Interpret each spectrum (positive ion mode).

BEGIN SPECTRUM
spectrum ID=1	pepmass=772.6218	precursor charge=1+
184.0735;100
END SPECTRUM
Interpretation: Lipid PC O-36:2 (C44H86NO7P, [M+H]+); chains and positions are not fixed. RT 10.7 min. CE 25.
Peaks:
- 184.0735 C5H15NO4P+

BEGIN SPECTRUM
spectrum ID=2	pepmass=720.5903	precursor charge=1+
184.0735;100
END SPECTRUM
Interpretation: ether phosphatidylcholine; PC O-32:0; C40H82NO7P; [M+H]+. RT 10.7 min. CE 25.
Peaks:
- 184.0735 C5H15NO4P+

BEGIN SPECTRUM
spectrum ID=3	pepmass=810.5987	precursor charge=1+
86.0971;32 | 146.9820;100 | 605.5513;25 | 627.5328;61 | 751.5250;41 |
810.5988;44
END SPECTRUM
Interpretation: Lipid PC 36:1 (C44H86NO8P, [M+Na]+); chains and positions are not fixed. This ion alone may not settle the call. RT 10.8 min. CE 25.
Peaks:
- 810.5988 C44H86NNaO8P+ (precursor)
- 605.5513 C37H74NaO4+
- 146.9820 C2H5NaO4P+
- 86.0971 C5H12N+

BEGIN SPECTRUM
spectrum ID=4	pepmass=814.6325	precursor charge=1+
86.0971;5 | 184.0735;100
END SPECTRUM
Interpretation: C46H89NO8P+; most likely C46H88NO8P as [M+H]+. No structure assigned. Likely class: Glycerophospholipids. RT 10.8 min. CE 25.
Peaks:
- 184.0735 C5H15NO4P+
- 86.0971 C5H12N+

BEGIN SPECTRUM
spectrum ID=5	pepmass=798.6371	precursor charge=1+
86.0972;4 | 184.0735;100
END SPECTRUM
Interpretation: C46H89NO7P+; most likely C46H88NO7P as [M+H]+. No structure assigned. Likely class: Glycerophospholipids. RT 10.8 min. CE 25.
Peaks:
- 184.0735 C5H15NO4P+
- 86.0972 C5H12N+

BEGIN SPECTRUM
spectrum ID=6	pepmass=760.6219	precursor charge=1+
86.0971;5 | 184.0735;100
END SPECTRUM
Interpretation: Lipid PC O-35:1 (C43H86NO7P, [M+H]+); chains and positions are not fixed. RT 10.8 min. CE 25.
Peaks:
- 184.0735 C5H15NO4P+
- 86.0971 C5H12N+

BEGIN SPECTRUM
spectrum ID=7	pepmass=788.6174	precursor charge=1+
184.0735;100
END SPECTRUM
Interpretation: C44H87NO8P+; most likely C44H86NO8P as [M+H]+. No structure assigned. Likely class: Glycerophospholipids. RT 10.8 min. CE 25.
Peaks:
- 184.0735 C5H15NO4P+

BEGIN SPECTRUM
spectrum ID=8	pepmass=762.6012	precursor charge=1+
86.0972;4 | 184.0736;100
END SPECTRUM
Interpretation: C42H85NO8P+; most likely C42H84NO8P as [M+H]+. No structure assigned. Likely class: Glycerophospholipids. RT 10.8 min. CE 25.
Peaks:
- 184.0736 C5H15NO4P+
- 86.0972 C5H12N+

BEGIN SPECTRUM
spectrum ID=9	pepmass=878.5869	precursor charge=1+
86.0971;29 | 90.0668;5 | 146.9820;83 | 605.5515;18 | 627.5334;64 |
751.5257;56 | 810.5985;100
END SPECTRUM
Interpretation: Unassigned. RT 10.8 min. CE 25.

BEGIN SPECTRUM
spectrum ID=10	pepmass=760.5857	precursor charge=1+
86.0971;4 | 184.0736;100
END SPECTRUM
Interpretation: C42H83NO8P+; most likely C42H82NO8P as [M+H]+. No structure assigned. Likely class: Glycerophospholipids. RT 10.8 min. CE 25.
Peaks:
- 184.0736 C5H15NO4P+
- 86.0971 C5H12N+

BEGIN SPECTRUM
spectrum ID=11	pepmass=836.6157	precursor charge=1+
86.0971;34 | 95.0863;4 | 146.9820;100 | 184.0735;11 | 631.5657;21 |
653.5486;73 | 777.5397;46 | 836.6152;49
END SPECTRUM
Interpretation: Lipid PC 38:2 (C46H88NO8P, [M+Na]+); chains and positions are not fixed. This ion alone may not settle the call. RT 10.8 min. CE 25.
Peaks:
- 836.6152 C46H88NNaO8P+ (precursor)
- 631.5657 C39H76NaO4+
- 146.9820 C2H5NaO4P+
- 95.0863 C7H11+
- 86.0971 C5H12N+

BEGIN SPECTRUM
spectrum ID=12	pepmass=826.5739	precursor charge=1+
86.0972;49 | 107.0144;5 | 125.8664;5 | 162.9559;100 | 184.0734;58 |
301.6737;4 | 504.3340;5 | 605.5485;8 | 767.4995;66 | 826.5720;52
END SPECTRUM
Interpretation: Lipid PC 36:1 (C44H86NO8P, [M+K]+); chains and positions are not fixed. This ion alone may not settle the call. RT 10.9 min. CE 25.
Peaks:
- 826.5720 C44H86KNO8P+ (precursor)
- 184.0734 C5H15NO4P+
- 162.9559 C2H5KO4P+
- 86.0972 C5H12N+

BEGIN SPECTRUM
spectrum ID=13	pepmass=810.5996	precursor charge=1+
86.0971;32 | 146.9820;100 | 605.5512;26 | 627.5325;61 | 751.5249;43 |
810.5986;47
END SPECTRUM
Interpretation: Lipid PC 36:1 (C44H86NO8P, [M+Na]+); chains and positions are not fixed. This ion alone may not settle the call. RT 10.9 min. CE 25.
Peaks:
- 810.5986 C44H86NNaO8P+ (precursor)
- 605.5512 C37H74NaO4+
- 146.9820 C2H5NaO4P+
- 86.0971 C5H12N+

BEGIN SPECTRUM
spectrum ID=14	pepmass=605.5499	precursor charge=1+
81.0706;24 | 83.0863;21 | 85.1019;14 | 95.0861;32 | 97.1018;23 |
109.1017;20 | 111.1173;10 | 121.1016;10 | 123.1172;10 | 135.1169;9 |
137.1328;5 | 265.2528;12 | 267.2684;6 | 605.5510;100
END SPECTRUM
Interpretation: The ion is C39H73O4+. Likely class: Glycerolipids. RT 10.9 min. CE 25.
Peaks:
- 605.5510 C39H73O4+ (precursor)
- 137.1328 C10H17+
- 135.1169 C10H15+
- 123.1172 C9H15+
- 121.1016 C9H13+
- 111.1173 C8H15+
- 109.1017 C8H13+
- 97.1018 C7H13+
- 95.0861 C7H11+
- 85.1019 C6H13+
- 83.0863 C6H11+
- 81.0706 C6H9+

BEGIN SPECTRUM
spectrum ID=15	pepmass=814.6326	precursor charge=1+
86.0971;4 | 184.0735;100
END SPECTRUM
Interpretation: C46H89NO8P+; most likely C46H88NO8P as [M+H]+. No structure assigned. Likely class: Glycerophospholipids. RT 10.9 min. CE 25.
Peaks:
- 184.0735 C5H15NO4P+
- 86.0971 C5H12N+

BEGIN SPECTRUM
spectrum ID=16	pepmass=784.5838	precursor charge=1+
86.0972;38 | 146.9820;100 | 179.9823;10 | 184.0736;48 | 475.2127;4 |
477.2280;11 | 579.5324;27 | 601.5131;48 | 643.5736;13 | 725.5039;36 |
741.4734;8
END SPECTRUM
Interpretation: Lipid PC 34:0 (C42H84NO8P, [M+Na]+); chains and positions are not fixed. This ion alone may not settle the call. RT 10.9 min. CE 25.
Peaks:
- 146.9820 C2H5NaO4P+
- 86.0972 C5H12N+

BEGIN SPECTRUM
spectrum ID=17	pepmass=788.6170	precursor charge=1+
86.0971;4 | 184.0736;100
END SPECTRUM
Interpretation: C44H87NO8P+; most likely C44H86NO8P as [M+H]+. No structure assigned. Likely class: Glycerophospholipids. RT 10.9 min. CE 25.
Peaks:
- 184.0736 C5H15NO4P+
- 86.0971 C5H12N+

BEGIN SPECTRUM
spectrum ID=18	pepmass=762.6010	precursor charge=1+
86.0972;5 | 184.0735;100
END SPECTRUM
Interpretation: PC 34:0, C42H84NO8P, [M+H]+; phosphatidylcholine by its class-specific fragments. RT 11.0 min. CE 25.
Peaks:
- 184.0735 C5H15NO4P+
- 86.0972 C5H12N+

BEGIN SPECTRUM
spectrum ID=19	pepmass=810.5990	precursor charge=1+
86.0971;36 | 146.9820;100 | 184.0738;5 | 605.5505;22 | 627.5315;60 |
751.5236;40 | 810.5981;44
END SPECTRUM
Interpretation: Lipid PC 36:1 (C44H86NO8P, [M+Na]+); chains and positions are not fixed. This ion alone may not settle the call. RT 11.0 min. CE 25.
Peaks:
- 810.5981 C44H86NNaO8P+ (precursor)
- 605.5505 C37H74NaO4+
- 146.9820 C2H5NaO4P+
- 86.0971 C5H12N+

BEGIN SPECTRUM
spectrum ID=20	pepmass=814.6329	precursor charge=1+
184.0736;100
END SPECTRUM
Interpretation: C46H89NO8P+; most likely C46H88NO8P as [M+H]+. No structure assigned. Likely class: Glycerophospholipids. RT 11.0 min. CE 25.
Peaks:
- 184.0736 C5H15NO4P+

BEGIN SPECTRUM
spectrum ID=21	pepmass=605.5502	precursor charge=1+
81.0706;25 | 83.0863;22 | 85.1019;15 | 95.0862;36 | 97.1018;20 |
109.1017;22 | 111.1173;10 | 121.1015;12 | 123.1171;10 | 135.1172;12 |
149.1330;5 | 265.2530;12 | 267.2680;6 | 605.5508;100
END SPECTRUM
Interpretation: The ion is C39H73O4+. Likely class: Glycerolipids. RT 11.0 min. CE 25.
Peaks:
- 605.5508 C39H73O4+ (precursor)
- 149.1330 C11H17+
- 135.1172 C10H15+
- 123.1171 C9H15+
- 121.1015 C9H13+
- 111.1173 C8H15+
- 109.1017 C8H13+
- 97.1018 C7H13+
- 95.0862 C7H11+
- 85.1019 C6H13+
- 83.0863 C6H11+
- 81.0706 C6H9+

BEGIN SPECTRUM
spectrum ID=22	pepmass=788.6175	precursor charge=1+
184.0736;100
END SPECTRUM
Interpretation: C44H87NO8P+; most likely C44H86NO8P as [M+H]+. No structure assigned. Likely class: Glycerophospholipids. RT 11.0 min. CE 25.
Peaks:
- 184.0736 C5H15NO4P+

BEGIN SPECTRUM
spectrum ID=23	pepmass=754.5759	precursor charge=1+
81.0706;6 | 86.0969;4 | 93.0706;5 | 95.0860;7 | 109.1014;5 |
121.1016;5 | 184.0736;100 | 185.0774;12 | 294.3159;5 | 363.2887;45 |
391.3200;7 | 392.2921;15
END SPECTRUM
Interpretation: The ion is C43H81NO7P+. Likely class: Glycerophospholipids. RT 11.0 min. CE 25.
Peaks:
- 184.0736 C5H15NO4P+
- 121.1016 C9H13+
- 109.1014 C8H13+
- 95.0860 C7H11+
- 93.0706 C7H9+
- 86.0969 C5H12N+
- 81.0706 C6H9+

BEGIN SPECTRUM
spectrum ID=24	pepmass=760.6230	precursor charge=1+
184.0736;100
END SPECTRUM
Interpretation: Lipid PC O-35:1 (C43H86NO7P, [M+H]+); chains and positions are not fixed. RT 11.0 min. CE 25.
Peaks:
- 184.0736 C5H15NO4P+

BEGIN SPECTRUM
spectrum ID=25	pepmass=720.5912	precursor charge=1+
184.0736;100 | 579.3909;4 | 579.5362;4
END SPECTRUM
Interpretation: [M+H]+ of PC O-32:0, C40H82NO7P (rule-based lipid annotation). RT 11.1 min. CE 25.
Peaks:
- 579.5362 C37H71O4+
- 184.0736 C5H15NO4P+

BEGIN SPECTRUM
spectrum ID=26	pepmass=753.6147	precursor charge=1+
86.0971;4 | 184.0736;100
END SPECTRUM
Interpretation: Unknown. RT 11.1 min. CE 25.

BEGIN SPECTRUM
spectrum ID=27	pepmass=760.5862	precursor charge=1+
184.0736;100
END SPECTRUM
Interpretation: C42H83NO8P+; most likely C42H82NO8P as [M+H]+. No structure assigned. Likely class: Glycerophospholipids. RT 11.1 min. CE 25.
Peaks:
- 184.0736 C5H15NO4P+

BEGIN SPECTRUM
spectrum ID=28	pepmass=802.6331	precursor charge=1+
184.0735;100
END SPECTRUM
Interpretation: PC 37:1, C45H88NO8P, [M+H]+; phosphatidylcholine by its class-specific fragments. RT 11.1 min. CE 25.
Peaks:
- 184.0735 C5H15NO4P+

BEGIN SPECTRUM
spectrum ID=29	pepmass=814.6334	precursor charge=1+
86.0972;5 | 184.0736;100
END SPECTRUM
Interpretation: C46H89NO8P+; most likely C46H88NO8P as [M+H]+. No structure assigned. Likely class: Glycerophospholipids. RT 11.1 min. CE 25.
Peaks:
- 184.0736 C5H15NO4P+
- 86.0972 C5H12N+

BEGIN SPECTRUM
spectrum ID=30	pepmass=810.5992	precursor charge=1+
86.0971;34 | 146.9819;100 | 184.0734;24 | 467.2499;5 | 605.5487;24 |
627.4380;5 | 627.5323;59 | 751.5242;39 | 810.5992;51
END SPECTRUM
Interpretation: Lipid PC 36:1 (C44H86NO8P, [M+Na]+); chains and positions are not fixed. This ion alone may not settle the call. RT 11.1 min. CE 25.
Peaks:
- 810.5992 C44H86NNaO8P+ (precursor)
- 627.4380 C33H65NaO7P+
- 146.9819 C2H5NaO4P+
- 86.0971 C5H12N+

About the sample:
Organism or sample type: Homo sapiens
Acquired on: Thermo Q Exactive Orbitrap
This injection: blank injection
Sample metadata: extract: methanol-chloroform lipid extraction; strain: RCC4; medium: DMEM with 10% fetal bovine serum; method: positive ion mode; genotype: control shRNA (shNC); material: renal cancer cells
Project: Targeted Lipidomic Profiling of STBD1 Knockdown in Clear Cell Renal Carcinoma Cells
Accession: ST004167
